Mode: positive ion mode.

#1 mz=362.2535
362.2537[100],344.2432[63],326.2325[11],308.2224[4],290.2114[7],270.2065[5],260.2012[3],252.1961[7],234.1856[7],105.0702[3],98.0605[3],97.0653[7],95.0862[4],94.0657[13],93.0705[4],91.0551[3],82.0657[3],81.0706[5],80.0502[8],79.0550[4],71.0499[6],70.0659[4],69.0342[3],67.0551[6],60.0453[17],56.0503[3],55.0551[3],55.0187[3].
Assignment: Ion C18H36NO6+, likely [M+H]+ of C18H35NO6; structure open. Class: Pyrrolidines. Collision energy 27.5.
Peak assignments: m/z 362.2537 C18H36NO6+ precursor; m/z 344.2432 C18H34NO5+; m/z 308.2224 C18H30NO3+; m/z 290.2114 C18H28NO2+; m/z 270.2065 C15H28NO3+; m/z 260.2012 C17H26NO+; m/z 252.1961 C15H26NO2+; m/z 234.1856 C15H24NO+; m/z 105.0702 C8H9+; m/z 98.0605 C5H8NO+; m/z 97.0653 C6H9O+; m/z 95.0862 C7H11+; m/z 94.0657 C6H8N+; m/z 93.0705 C7H9+; m/z 91.0551 C7H7+; m/z 82.0657 C5H8N+; m/z 81.0706 C6H9+; m/z 80.0502 C5H6N+; m/z 79.0550 C6H7+; m/z 71.0499 C4H7O+; m/z 70.0659 C4H8N+; m/z 69.0342 C4H5O+; m/z 67.0551 C5H7+; m/z 60.0453 C2H6NO+; m/z 56.0503 C3H6N+; m/z 55.0551 C4H7+; m/z 55.0187 C3H3O+

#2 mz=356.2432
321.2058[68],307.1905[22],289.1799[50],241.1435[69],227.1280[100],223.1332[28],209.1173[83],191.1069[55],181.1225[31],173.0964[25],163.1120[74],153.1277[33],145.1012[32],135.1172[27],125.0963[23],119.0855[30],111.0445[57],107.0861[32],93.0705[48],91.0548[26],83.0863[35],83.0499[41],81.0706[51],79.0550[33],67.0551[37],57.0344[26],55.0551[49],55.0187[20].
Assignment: Ion C19H34NO5+, likely [M+NH4]+ of C19H30O5; structure open. Collision energy 27.5.
Peak assignments: m/z 307.1905 C18H27O4+; m/z 289.1799 C18H25O3+; m/z 241.1435 C13H21O4+; m/z 227.1280 C12H19O4+; m/z 223.1332 C13H19O3+; m/z 209.1173 C12H17O3+; m/z 191.1069 C12H15O2+; m/z 181.1225 C11H17O2+; m/z 173.0964 C12H13O+; m/z 163.1120 C11H15O+; m/z 153.1277 C10H17O+; m/z 145.1012 C11H13+; m/z 135.1172 C10H15+; m/z 125.0963 C8H13O+; m/z 119.0855 C9H11+; m/z 111.0445 C6H7O2+; m/z 107.0861 C8H11+; m/z 93.0705 C7H9+; m/z 91.0548 C7H7+; m/z 83.0863 C6H11+; m/z 83.0499 C5H7O+; m/z 81.0706 C6H9+; m/z 79.0550 C6H7+; m/z 67.0551 C5H7+; m/z 57.0344 C3H5O+; m/z 55.0551 C4H7+; m/z 55.0187 C3H3O+

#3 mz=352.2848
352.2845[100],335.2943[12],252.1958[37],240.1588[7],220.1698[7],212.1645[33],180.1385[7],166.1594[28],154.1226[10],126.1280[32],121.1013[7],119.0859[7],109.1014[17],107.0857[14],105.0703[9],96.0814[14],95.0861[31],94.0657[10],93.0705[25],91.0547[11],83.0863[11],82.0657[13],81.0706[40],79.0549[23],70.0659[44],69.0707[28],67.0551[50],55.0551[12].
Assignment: Ion formula C21H38NO3+; adduct and structure open. Collision energy 27.5.
Peak assignments: m/z 352.2845 C21H38NO3+ precursor; m/z 252.1958 C15H26NO2+; m/z 220.1698 C14H22NO+; m/z 212.1645 C12H22NO2+; m/z 180.1385 C11H18NO+; m/z 166.1594 C11H20N+; m/z 154.1226 C9H16NO+; m/z 126.1280 C8H16N+; m/z 121.1013 C9H13+; m/z 119.0859 C9H11+; m/z 109.1014 C8H13+; m/z 107.0857 C8H11+; m/z 105.0703 C8H9+; m/z 96.0814 C6H10N+; m/z 95.0861 C7H11+; m/z 94.0657 C6H8N+; m/z 93.0705 C7H9+; m/z 91.0547 C7H7+; m/z 83.0863 C6H11+; m/z 82.0657 C5H8N+; m/z 81.0706 C6H9+; m/z 79.0549 C6H7+; m/z 70.0659 C4H8N+; m/z 69.0707 C5H9+; m/z 67.0551 C5H7+; m/z 55.0551 C4H7+

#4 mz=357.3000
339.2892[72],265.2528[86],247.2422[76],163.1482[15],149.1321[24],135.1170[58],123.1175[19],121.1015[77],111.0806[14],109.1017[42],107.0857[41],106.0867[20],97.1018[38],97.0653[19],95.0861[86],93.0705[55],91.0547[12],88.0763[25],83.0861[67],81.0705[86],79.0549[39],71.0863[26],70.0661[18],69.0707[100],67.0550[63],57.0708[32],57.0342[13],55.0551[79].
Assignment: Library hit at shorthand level: MG 18:1 | C21H40O4 | [M+H]+. Belongs to monoacylglycerol. Collision energy 27.5.
Peak assignments: m/z 265.2528 C18H33O+; m/z 247.2422 C18H31+; m/z 163.1482 C12H19+; m/z 149.1321 C11H17+; m/z 135.1170 C10H15+; m/z 123.1175 C9H15+; m/z 121.1015 C9H13+; m/z 111.0806 C7H11O+; m/z 109.1017 C8H13+; m/z 107.0857 C8H11+; m/z 97.1018 C7H13+; m/z 97.0653 C6H9O+; m/z 95.0861 C7H11+; m/z 93.0705 C7H9+; m/z 91.0547 C7H7+; m/z 83.0861 C6H11+; m/z 81.0705 C6H9+; m/z 79.0549 C6H7+; m/z 71.0863 C5H11+; m/z 69.0707 C5H9+; m/z 67.0550 C5H7+; m/z 57.0708 C4H9+; m/z 57.0342 C3H5O+; m/z 55.0551 C4H7+

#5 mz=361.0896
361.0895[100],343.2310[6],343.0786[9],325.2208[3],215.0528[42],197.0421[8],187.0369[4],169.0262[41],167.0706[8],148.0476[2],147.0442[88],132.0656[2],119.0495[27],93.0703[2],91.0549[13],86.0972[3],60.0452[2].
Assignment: Tentative: 1,3,4-trihydroxy-5-[(E)-3-(4-hydroxyphenyl)prop-2-enoyl]oxycyclohexane-1-carboxylic acid (C16H18O8, [M+Na]+), O=C(C=Cc1ccc(O)cc1)OC1CC(O)(C(=O)O)CC(O)C1O, or a close isomer. Belongs to Organic oxygen compounds > Organooxygen compounds. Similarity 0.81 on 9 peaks. Collision energy 27.5.
Peak assignments: m/z 361.0895 C16H18NaO8+ precursor; m/z 215.0528 C7H12NaO6+; m/z 197.0421 C7H10NaO5+; m/z 187.0369 C9H8NaO3+; m/z 169.0262 C9H6NaO2+; m/z 147.0442 C9H7O2+; m/z 119.0495 C8H7O+; m/z 91.0549 C7H7+

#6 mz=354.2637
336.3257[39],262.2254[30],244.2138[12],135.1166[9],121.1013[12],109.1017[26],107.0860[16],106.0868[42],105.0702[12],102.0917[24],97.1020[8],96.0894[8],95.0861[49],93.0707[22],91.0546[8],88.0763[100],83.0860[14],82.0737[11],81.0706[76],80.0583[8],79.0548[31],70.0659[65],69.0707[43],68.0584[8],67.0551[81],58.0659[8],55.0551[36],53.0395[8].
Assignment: Ion formula C20H36NO4+; adduct and structure open. Collision energy 27.5.
Peak assignments: m/z 135.1166 C10H15+; m/z 121.1013 C9H13+; m/z 109.1017 C8H13+; m/z 107.0860 C8H11+; m/z 105.0702 C8H9+; m/z 97.1020 C7H13+; m/z 95.0861 C7H11+; m/z 93.0707 C7H9+; m/z 91.0546 C7H7+; m/z 83.0860 C6H11+; m/z 81.0706 C6H9+; m/z 79.0548 C6H7+; m/z 69.0707 C5H9+; m/z 67.0551 C5H7+; m/z 55.0551 C4H7+; m/z 53.0395 C4H5+

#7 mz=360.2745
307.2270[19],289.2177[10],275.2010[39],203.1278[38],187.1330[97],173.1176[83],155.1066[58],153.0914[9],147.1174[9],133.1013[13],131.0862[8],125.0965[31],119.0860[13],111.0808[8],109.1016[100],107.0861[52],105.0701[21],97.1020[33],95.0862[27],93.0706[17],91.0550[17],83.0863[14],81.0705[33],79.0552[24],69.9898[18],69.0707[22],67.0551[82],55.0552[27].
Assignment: Ion C19H38NO5+, likely [M+NH4]+ of C19H34O5; structure open. Class: Fatty Acyls. Collision energy 27.5.
Peak assignments: m/z 307.2270 C19H31O3+; m/z 289.2177 C19H29O2+; m/z 275.2010 C18H27O2+; m/z 203.1278 C10H19O4+; m/z 187.1330 C10H19O3+; m/z 173.1176 C9H17O3+; m/z 155.1066 C9H15O2+; m/z 153.0914 C9H13O2+; m/z 147.1174 C11H15+; m/z 133.1013 C10H13+; m/z 131.0862 C10H11+; m/z 125.0965 C8H13O+; m/z 119.0860 C9H11+; m/z 111.0808 C7H11O+; m/z 109.1016 C8H13+; m/z 107.0861 C8H11+; m/z 105.0701 C8H9+; m/z 97.1020 C7H13+; m/z 95.0862 C7H11+; m/z 93.0706 C7H9+; m/z 91.0550 C7H7+; m/z 83.0863 C6H11+; m/z 81.0705 C6H9+; m/z 79.0552 C6H7+; m/z 69.0707 C5H9+; m/z 67.0551 C5H7+; m/z 55.0552 C4H7+

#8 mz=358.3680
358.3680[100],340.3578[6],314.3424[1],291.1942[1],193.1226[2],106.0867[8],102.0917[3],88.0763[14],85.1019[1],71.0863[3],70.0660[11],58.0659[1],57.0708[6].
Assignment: Ion formula C22H48NO2+; adduct and structure open. Collision energy 27.5.
Peak assignments: m/z 358.3680 C22H48NO2+ precursor; m/z 340.3578 C22H46NO+; m/z 314.3424 C20H44NO+; m/z 85.1019 C6H13+; m/z 71.0863 C5H11+; m/z 57.0708 C4H9+

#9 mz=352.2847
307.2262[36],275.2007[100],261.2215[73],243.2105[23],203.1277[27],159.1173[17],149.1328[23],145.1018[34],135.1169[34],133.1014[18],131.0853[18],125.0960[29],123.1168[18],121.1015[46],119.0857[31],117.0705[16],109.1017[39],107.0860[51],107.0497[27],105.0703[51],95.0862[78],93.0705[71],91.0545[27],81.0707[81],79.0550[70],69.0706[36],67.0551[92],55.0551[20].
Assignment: Ion formula C21H38NO3+; adduct and structure open. Collision energy 27.5.
Peak assignments: m/z 275.2007 C18H27O2+; m/z 261.2215 C18H29O+; m/z 243.2105 C18H27+; m/z 159.1173 C12H15+; m/z 149.1328 C11H17+; m/z 145.1018 C11H13+; m/z 135.1169 C10H15+; m/z 133.1014 C10H13+; m/z 131.0853 C10H11+; m/z 125.0960 C8H13O+; m/z 123.1168 C9H15+; m/z 121.1015 C9H13+; m/z 119.0857 C9H11+; m/z 117.0705 C9H9+; m/z 109.1017 C8H13+; m/z 107.0860 C8H11+; m/z 107.0497 C7H7O+; m/z 105.0703 C8H9+; m/z 95.0862 C7H11+; m/z 93.0705 C7H9+; m/z 91.0545 C7H7+; m/z 81.0707 C6H9+; m/z 79.0550 C6H7+; m/z 69.0706 C5H9+; m/z 67.0551 C5H7+; m/z 55.0551 C4H7+

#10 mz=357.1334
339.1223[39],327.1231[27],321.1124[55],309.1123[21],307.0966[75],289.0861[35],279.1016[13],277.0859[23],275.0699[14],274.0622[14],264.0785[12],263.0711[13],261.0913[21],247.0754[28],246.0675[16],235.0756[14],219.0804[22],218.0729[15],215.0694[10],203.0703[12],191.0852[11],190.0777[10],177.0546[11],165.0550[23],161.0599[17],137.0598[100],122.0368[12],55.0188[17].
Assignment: Ion formula C20H21O6+; adduct and structure open. Collision energy 27.5.
Peak assignments: m/z 327.1231 C19H19O5+; m/z 321.1124 C20H17O4+; m/z 309.1123 C19H17O4+; m/z 307.0966 C19H15O4+; m/z 289.0861 C19H13O3+; m/z 279.1016 C18H15O3+; m/z 277.0859 C18H13O3+; m/z 264.0785 C17H12O3+•; m/z 263.0711 C17H11O3+; m/z 261.0913 C18H13O2+; m/z 247.0754 C17H11O2+; m/z 246.0675 C17H10O2+•; m/z 235.0756 C16H11O2+; m/z 219.0804 C16H11O+; m/z 218.0729 C16H10O+•; m/z 203.0703 C12H11O3+; m/z 191.0852 C15H11+; m/z 190.0777 C15H10+•; m/z 177.0546 C10H9O3+; m/z 165.0550 C9H9O3+; m/z 161.0599 C10H9O2+; m/z 137.0598 C8H9O2+; m/z 122.0368 C7H6O2+•; m/z 55.0188 C3H3O+

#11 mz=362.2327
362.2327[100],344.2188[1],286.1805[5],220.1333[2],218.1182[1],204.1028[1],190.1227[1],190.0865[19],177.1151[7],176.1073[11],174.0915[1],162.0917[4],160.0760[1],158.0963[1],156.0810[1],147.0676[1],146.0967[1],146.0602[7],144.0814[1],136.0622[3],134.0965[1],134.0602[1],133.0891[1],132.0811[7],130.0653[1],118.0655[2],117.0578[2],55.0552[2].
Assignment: Ion C21H32NO4+, likely [M+H]+ of C21H31NO4; structure open. Collision energy 27.5.
Peak assignments: m/z 362.2327 C21H32NO4+ precursor; m/z 286.1805 C18H24NO2+; m/z 220.1333 C13H18NO2+; m/z 218.1182 C13H16NO2+; m/z 204.1028 C12H14NO2+; m/z 190.0865 C11H12NO2+; m/z 177.1151 C11H15NO+•; m/z 176.1073 C11H14NO+; m/z 174.0915 C11H12NO+; m/z 162.0917 C10H12NO+; m/z 160.0760 C10H10NO+; m/z 158.0963 C11H12N+; m/z 146.0967 C10H12N+; m/z 146.0602 C9H8NO+; m/z 144.0814 C10H10N+; m/z 134.0965 C9H12N+; m/z 132.0811 C9H10N+; m/z 130.0653 C9H8N+; m/z 118.0655 C8H8N+; m/z 55.0552 C4H7+

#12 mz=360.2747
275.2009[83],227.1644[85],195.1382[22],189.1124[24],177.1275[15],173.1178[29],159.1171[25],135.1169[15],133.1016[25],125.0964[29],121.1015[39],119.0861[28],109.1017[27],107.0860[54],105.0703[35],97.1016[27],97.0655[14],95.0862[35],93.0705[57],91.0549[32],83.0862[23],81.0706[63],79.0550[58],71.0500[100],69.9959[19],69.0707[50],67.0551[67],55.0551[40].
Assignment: Ion C19H38NO5+, likely [M+NH4]+ of C19H34O5; structure open. Collision energy 27.5.
Peak assignments: m/z 275.2009 C18H27O2+; m/z 227.1644 C13H23O3+; m/z 195.1382 C12H19O2+; m/z 189.1124 C9H17O4+; m/z 177.1275 C12H17O+; m/z 173.1178 C9H17O3+; m/z 159.1171 C12H15+; m/z 135.1169 C10H15+; m/z 133.1016 C10H13+; m/z 125.0964 C8H13O+; m/z 121.1015 C9H13+; m/z 119.0861 C9H11+; m/z 109.1017 C8H13+; m/z 107.0860 C8H11+; m/z 105.0703 C8H9+; m/z 97.1016 C7H13+; m/z 97.0655 C6H9O+; m/z 95.0862 C7H11+; m/z 93.0705 C7H9+; m/z 91.0549 C7H7+; m/z 83.0862 C6H11+; m/z 81.0706 C6H9+; m/z 79.0550 C6H7+; m/z 71.0500 C4H7O+; m/z 69.0707 C5H9+; m/z 67.0551 C5H7+; m/z 55.0551 C4H7+

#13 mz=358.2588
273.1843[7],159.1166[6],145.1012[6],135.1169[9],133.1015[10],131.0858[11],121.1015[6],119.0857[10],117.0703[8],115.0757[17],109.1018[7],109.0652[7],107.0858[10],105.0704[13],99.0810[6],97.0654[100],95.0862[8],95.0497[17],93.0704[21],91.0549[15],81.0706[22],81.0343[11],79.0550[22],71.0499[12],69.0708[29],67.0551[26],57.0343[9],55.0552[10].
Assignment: Ion C19H36NO5+, likely [M+NH4]+ of C19H32O5; structure open. Collision energy 27.5.
Peak assignments: m/z 159.1166 C12H15+; m/z 145.1012 C11H13+; m/z 135.1169 C10H15+; m/z 133.1015 C10H13+; m/z 131.0858 C10H11+; m/z 121.1015 C9H13+; m/z 119.0857 C9H11+; m/z 117.0703 C9H9+; m/z 115.0757 C6H11O2+; m/z 109.1018 C8H13+; m/z 109.0652 C7H9O+; m/z 107.0858 C8H11+; m/z 105.0704 C8H9+; m/z 99.0810 C6H11O+; m/z 97.0654 C6H9O+; m/z 95.0862 C7H11+; m/z 95.0497 C6H7O+; m/z 93.0704 C7H9+; m/z 91.0549 C7H7+; m/z 81.0706 C6H9+; m/z 81.0343 C5H5O+; m/z 79.0550 C6H7+; m/z 71.0499 C4H7O+; m/z 69.0708 C5H9+; m/z 67.0551 C5H7+; m/z 57.0343 C3H5O+; m/z 55.0552 C4H7+

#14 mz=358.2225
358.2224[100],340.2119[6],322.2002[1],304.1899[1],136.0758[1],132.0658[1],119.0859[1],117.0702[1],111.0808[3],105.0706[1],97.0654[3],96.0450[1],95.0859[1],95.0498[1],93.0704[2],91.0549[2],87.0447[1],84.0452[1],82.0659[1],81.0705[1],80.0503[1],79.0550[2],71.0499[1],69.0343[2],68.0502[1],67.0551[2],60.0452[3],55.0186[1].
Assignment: Ion formula C18H32NO6+; adduct and structure open. Collision energy 27.5.
Peak assignments: m/z 358.2224 C18H32NO6+ precursor; m/z 340.2119 C18H30NO5+; m/z 136.0758 C8H10NO+; m/z 132.0658 C5H10NO3+; m/z 119.0859 C9H11+; m/z 117.0702 C9H9+; m/z 111.0808 C7H11O+; m/z 105.0706 C8H9+; m/z 97.0654 C6H9O+; m/z 96.0450 C5H6NO+; m/z 95.0859 C7H11+; m/z 95.0498 C6H7O+; m/z 93.0704 C7H9+; m/z 91.0549 C7H7+; m/z 87.0447 C4H7O2+; m/z 84.0452 C4H6NO+; m/z 82.0659 C5H8N+; m/z 81.0705 C6H9+; m/z 80.0503 C5H6N+; m/z 79.0550 C6H7+; m/z 71.0499 C4H7O+; m/z 69.0343 C4H5O+; m/z 68.0502 C4H6N+; m/z 67.0551 C5H7+; m/z 60.0452 C2H6NO+; m/z 55.0186 C3H3O+

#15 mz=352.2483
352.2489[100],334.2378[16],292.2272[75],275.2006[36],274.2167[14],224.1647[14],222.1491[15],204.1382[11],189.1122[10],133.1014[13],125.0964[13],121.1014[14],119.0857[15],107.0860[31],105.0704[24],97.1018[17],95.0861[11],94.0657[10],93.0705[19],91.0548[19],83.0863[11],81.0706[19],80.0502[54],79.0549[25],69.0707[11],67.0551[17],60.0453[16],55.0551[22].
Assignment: Ion formula C20H34NO4+; adduct and structure open. Collision energy 27.5.
Peak assignments: m/z 352.2489 C20H34NO4+ precursor; m/z 334.2378 C20H32NO3+; m/z 292.2272 C18H30NO2+; m/z 275.2006 C18H27O2+; m/z 274.2167 C18H28NO+; m/z 224.1647 C13H22NO2+; m/z 222.1491 C13H20NO2+; m/z 204.1382 C13H18NO+; m/z 189.1122 C9H17O4+; m/z 133.1014 C10H13+; m/z 125.0964 C8H13O+; m/z 121.1014 C9H13+; m/z 119.0857 C9H11+; m/z 107.0860 C8H11+; m/z 105.0704 C8H9+; m/z 97.1018 C7H13+; m/z 95.0861 C7H11+; m/z 94.0657 C6H8N+; m/z 93.0705 C7H9+; m/z 91.0548 C7H7+; m/z 83.0863 C6H11+; m/z 81.0706 C6H9+; m/z 80.0502 C5H6N+; m/z 79.0549 C6H7+; m/z 69.0707 C5H9+; m/z 67.0551 C5H7+; m/z 60.0453 C2H6NO+; m/z 55.0551 C4H7+

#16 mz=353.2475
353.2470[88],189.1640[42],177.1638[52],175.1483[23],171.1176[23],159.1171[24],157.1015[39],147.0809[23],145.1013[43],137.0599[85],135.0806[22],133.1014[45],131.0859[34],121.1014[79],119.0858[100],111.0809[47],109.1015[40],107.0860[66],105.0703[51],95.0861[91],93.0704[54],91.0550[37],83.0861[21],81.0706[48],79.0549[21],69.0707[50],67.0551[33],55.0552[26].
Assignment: Ion formula C24H33O2+; adduct and structure open. Collision energy 27.5.
Peak assignments: m/z 353.2470 C24H33O2+ precursor; m/z 189.1640 C14H21+; m/z 177.1638 C13H21+; m/z 175.1483 C13H19+; m/z 171.1176 C13H15+; m/z 159.1171 C12H15+; m/z 157.1015 C12H13+; m/z 147.0809 C10H11O+; m/z 145.1013 C11H13+; m/z 137.0599 C8H9O2+; m/z 135.0806 C9H11O+; m/z 133.1014 C10H13+; m/z 131.0859 C10H11+; m/z 121.1014 C9H13+; m/z 119.0858 C9H11+; m/z 111.0809 C7H11O+; m/z 109.1015 C8H13+; m/z 107.0860 C8H11+; m/z 105.0703 C8H9+; m/z 95.0861 C7H11+; m/z 93.0704 C7H9+; m/z 91.0550 C7H7+; m/z 83.0861 C6H11+; m/z 81.0706 C6H9+; m/z 79.0549 C6H7+; m/z 69.0707 C5H9+; m/z 67.0551 C5H7+; m/z 55.0552 C4H7+

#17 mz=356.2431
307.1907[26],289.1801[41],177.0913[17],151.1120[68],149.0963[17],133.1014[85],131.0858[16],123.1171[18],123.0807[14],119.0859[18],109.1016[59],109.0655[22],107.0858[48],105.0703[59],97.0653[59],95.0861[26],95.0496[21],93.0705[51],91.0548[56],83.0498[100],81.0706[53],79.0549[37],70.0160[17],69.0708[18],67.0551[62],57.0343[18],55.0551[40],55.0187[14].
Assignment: Ion C19H34NO5+, likely [M+NH4]+ of C19H30O5; structure open. Collision energy 27.5.
Peak assignments: m/z 307.1907 C18H27O4+; m/z 289.1801 C18H25O3+; m/z 177.0913 C11H13O2+; m/z 151.1120 C10H15O+; m/z 149.0963 C10H13O+; m/z 133.1014 C10H13+; m/z 131.0858 C10H11+; m/z 123.1171 C9H15+; m/z 123.0807 C8H11O+; m/z 119.0859 C9H11+; m/z 109.1016 C8H13+; m/z 109.0655 C7H9O+; m/z 107.0858 C8H11+; m/z 105.0703 C8H9+; m/z 97.0653 C6H9O+; m/z 95.0861 C7H11+; m/z 95.0496 C6H7O+; m/z 93.0705 C7H9+; m/z 91.0548 C7H7+; m/z 83.0498 C5H7O+; m/z 81.0706 C6H9+; m/z 79.0549 C6H7+; m/z 69.0708 C5H9+; m/z 67.0551 C5H7+; m/z 57.0343 C3H5O+; m/z 55.0551 C4H7+; m/z 55.0187 C3H3O+

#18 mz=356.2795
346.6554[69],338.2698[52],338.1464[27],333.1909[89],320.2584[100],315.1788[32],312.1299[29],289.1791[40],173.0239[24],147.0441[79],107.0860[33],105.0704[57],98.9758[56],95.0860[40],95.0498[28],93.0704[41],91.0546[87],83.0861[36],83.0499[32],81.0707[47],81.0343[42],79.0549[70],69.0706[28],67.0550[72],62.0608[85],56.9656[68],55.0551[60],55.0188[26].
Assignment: Ion C20H38NO4+, likely [M+H]+ of C20H37NO4; structure open. Collision energy 27.5.
Peak assignments: m/z 338.2698 C20H36NO3+; m/z 320.2584 C20H34NO2+; m/z 147.0441 C9H7O2+; m/z 107.0860 C8H11+; m/z 105.0704 C8H9+; m/z 95.0860 C7H11+; m/z 95.0498 C6H7O+; m/z 93.0704 C7H9+; m/z 91.0546 C7H7+; m/z 83.0861 C6H11+; m/z 83.0499 C5H7O+; m/z 81.0707 C6H9+; m/z 81.0343 C5H5O+; m/z 79.0549 C6H7+; m/z 69.0706 C5H9+; m/z 67.0550 C5H7+; m/z 62.0608 C2H8NO+; m/z 55.0551 C4H7+; m/z 55.0188 C3H3O+

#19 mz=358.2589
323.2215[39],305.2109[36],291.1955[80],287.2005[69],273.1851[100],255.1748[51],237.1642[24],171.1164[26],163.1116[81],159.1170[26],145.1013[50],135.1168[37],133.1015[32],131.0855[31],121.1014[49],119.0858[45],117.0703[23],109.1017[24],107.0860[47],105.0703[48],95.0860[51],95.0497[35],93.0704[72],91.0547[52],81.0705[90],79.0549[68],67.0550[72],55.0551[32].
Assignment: Ion C19H36NO5+, likely [M+NH4]+ of C19H32O5; structure open. Collision energy 27.5.
Peak assignments: m/z 291.1955 C18H27O3+; m/z 287.2005 C19H27O2+; m/z 273.1851 C18H25O2+; m/z 255.1748 C18H23O+; m/z 171.1164 C13H15+; m/z 163.1116 C11H15O+; m/z 159.1170 C12H15+; m/z 145.1013 C11H13+; m/z 135.1168 C10H15+; m/z 133.1015 C10H13+; m/z 131.0855 C10H11+; m/z 121.1014 C9H13+; m/z 119.0858 C9H11+; m/z 117.0703 C9H9+; m/z 109.1017 C8H13+; m/z 107.0860 C8H11+; m/z 105.0703 C8H9+; m/z 95.0860 C7H11+; m/z 95.0497 C6H7O+; m/z 93.0704 C7H9+; m/z 91.0547 C7H7+; m/z 81.0705 C6H9+; m/z 79.0549 C6H7+; m/z 67.0550 C5H7+; m/z 55.0551 C4H7+

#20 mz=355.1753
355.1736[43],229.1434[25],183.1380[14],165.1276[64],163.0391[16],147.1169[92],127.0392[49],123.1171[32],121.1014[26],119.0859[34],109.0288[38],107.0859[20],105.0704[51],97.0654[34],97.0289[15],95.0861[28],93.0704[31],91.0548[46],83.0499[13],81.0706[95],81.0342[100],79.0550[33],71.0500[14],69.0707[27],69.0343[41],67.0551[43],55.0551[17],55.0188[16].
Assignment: Ion formula C18H27O7+; adduct and structure open. Collision energy 27.5.
Peak assignments: m/z 355.1736 C18H27O7+ precursor; m/z 229.1434 C12H21O4+; m/z 183.1380 C11H19O2+; m/z 165.1276 C11H17O+; m/z 163.0391 C9H7O3+; m/z 147.1169 C11H15+; m/z 127.0392 C6H7O3+; m/z 123.1171 C9H15+; m/z 121.1014 C9H13+; m/z 119.0859 C9H11+; m/z 109.0288 C6H5O2+; m/z 107.0859 C8H11+; m/z 105.0704 C8H9+; m/z 97.0654 C6H9O+; m/z 97.0289 C5H5O2+; m/z 95.0861 C7H11+; m/z 93.0704 C7H9+; m/z 91.0548 C7H7+; m/z 83.0499 C5H7O+; m/z 81.0706 C6H9+; m/z 81.0342 C5H5O+; m/z 79.0550 C6H7+; m/z 71.0500 C4H7O+; m/z 69.0707 C5H9+; m/z 69.0343 C4H5O+; m/z 67.0551 C5H7+; m/z 55.0551 C4H7+; m/z 55.0188 C3H3O+

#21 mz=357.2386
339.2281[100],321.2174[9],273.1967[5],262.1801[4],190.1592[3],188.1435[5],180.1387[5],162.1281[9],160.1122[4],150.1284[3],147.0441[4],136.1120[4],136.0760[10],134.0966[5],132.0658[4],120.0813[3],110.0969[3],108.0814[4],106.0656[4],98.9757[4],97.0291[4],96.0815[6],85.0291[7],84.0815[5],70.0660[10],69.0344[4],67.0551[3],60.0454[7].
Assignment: Ion C18H33N2O5+, likely [M+H]+ of C18H32N2O5; structure open. Collision energy 27.5.
Peak assignments: m/z 339.2281 C18H31N2O4+; m/z 321.2174 C18H29N2O3+; m/z 273.1967 C17H25N2O+; m/z 188.1435 C13H18N+; m/z 180.1387 C11H18NO+; m/z 162.1281 C11H16N+; m/z 160.1122 C11H14N+; m/z 136.0760 C8H10NO+; m/z 134.0966 C9H12N+; m/z 106.0656 C7H8N+; m/z 97.0291 C5H5O2+; m/z 96.0815 C6H10N+; m/z 85.0291 C4H5O2+; m/z 84.0815 C5H10N+; m/z 70.0660 C4H8N+; m/z 60.0454 C2H6NO+

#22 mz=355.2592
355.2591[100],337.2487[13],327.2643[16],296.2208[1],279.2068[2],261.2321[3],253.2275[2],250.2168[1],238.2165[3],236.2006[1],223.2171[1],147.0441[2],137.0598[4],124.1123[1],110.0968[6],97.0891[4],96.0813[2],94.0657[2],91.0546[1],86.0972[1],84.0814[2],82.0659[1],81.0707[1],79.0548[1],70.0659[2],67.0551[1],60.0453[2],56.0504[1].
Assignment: C19H35N2O4+ fits the precursor and fragments; [M+H]+ of C19H34N2O4. Structure not assigned. Collision energy 27.5.
Peak assignments: m/z 355.2591 C19H35N2O4+ precursor; m/z 337.2487 C19H33N2O3+; m/z 327.2643 C18H35N2O3+; m/z 279.2068 C16H27N2O2+; m/z 253.2275 C15H29N2O+; m/z 250.2168 C16H28NO+; m/z 238.2165 C15H28NO+; m/z 223.2171 C14H27N2+; m/z 147.0441 C9H7O2+; m/z 137.0598 C8H9O2+; m/z 124.1123 C8H14N+; m/z 110.0968 C7H12N+; m/z 96.0813 C6H10N+; m/z 94.0657 C6H8N+; m/z 91.0546 C7H7+; m/z 86.0972 C5H12N+; m/z 84.0814 C5H10N+; m/z 82.0659 C5H8N+; m/z 81.0707 C6H9+; m/z 79.0548 C6H7+; m/z 70.0659 C4H8N+; m/z 67.0551 C5H7+; m/z 60.0453 C2H6NO+; m/z 56.0504 C3H6N+

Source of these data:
Species named by the depositors: Broussonetia papyrifera
Acquired on: Q Exactive
Project: Reference metabolome of Broussonetia papyrifera, several tissues, redundant spectra removed
